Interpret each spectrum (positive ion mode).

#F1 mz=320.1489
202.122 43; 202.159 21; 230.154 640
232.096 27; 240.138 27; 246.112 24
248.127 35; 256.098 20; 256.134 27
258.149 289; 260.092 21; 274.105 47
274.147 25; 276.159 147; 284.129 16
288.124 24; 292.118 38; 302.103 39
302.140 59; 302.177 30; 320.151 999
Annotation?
The ion is C17H22NO5+. RT 199 s.

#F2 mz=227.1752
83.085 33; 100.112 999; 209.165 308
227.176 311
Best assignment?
The ion is C12H23N2O2+. RT 210 s.

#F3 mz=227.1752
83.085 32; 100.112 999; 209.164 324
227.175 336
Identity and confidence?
The ion is C12H23N2O2+. RT 209 s.

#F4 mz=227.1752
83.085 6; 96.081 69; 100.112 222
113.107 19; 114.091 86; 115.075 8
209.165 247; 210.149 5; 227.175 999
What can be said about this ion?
The ion is C12H23N2O2+. RT 139 s.

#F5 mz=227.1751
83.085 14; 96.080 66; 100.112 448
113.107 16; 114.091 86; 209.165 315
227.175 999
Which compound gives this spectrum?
The ion is C12H23N2O2+. RT 148 s.

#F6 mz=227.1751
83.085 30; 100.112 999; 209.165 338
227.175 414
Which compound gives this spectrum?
The ion is C12H23N2O2+. RT 182 s.

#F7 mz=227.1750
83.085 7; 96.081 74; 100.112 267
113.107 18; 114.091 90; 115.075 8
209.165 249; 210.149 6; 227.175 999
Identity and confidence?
The ion is C12H23N2O2+. RT 166 s.

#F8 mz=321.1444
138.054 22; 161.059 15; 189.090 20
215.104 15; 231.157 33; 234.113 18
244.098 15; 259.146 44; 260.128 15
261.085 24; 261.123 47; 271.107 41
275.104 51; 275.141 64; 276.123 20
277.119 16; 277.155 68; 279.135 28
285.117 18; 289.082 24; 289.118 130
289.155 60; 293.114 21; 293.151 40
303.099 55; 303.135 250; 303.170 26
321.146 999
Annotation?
The ion is C16H21N2O5+. RT 188 s.

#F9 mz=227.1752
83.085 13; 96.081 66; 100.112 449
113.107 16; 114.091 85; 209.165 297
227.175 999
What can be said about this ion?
The ion is C12H23N2O2+. RT 156 s.

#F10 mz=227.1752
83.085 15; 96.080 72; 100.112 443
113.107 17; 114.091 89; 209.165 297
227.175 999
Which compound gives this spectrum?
The ion is C12H23N2O2+. RT 147 s.

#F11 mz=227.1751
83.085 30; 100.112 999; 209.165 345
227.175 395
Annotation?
The ion is C12H23N2O2+. RT 193 s.

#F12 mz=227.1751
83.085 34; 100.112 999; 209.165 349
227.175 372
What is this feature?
The ion is C12H23N2O2+. RT 201 s.

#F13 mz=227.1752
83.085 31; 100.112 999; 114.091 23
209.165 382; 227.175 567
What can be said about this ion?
The ion is C12H23N2O2+. RT 175 s.

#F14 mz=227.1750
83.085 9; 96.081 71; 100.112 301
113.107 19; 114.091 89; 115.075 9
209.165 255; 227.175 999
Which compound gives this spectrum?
The ion is C12H23N2O2+. RT 165 s.

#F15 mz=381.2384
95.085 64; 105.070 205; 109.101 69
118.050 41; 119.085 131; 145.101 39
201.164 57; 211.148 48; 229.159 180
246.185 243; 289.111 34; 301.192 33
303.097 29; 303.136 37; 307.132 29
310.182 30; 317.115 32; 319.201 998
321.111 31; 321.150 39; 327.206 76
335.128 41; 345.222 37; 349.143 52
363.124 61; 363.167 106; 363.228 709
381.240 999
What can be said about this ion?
Ion formula probably C20H33N2O5+. RT 203 s.

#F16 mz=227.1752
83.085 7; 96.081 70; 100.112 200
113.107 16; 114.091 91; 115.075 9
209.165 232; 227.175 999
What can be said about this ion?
The ion is C12H23N2O2+. RT 138 s.

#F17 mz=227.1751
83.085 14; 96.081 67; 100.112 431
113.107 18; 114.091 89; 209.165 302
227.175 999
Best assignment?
The ion is C12H23N2O2+. RT 157 s.

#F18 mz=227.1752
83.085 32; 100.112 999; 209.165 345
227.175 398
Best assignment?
The ion is C12H23N2O2+. RT 184 s.

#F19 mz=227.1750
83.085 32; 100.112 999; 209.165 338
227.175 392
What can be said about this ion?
The ion is C12H23N2O2+. RT 191 s.

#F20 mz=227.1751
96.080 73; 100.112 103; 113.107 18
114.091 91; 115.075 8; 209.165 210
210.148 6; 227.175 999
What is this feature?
The ion is C12H23N2O2+. RT 130 s.

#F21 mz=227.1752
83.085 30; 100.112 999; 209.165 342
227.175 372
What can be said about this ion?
The ion is C12H23N2O2+. RT 200 s.

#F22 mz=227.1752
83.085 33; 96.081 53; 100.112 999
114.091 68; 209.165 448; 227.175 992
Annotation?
The ion is C12H23N2O2+. RT 174 s.

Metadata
Source given for the study: environmental samples
Acquired on: Q Exactive
Preparation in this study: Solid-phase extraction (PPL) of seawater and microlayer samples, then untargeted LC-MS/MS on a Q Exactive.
Extract: solid-phase extraction (PPL)
Setting: seaspray mesocosm
Material: total organic matter
Project: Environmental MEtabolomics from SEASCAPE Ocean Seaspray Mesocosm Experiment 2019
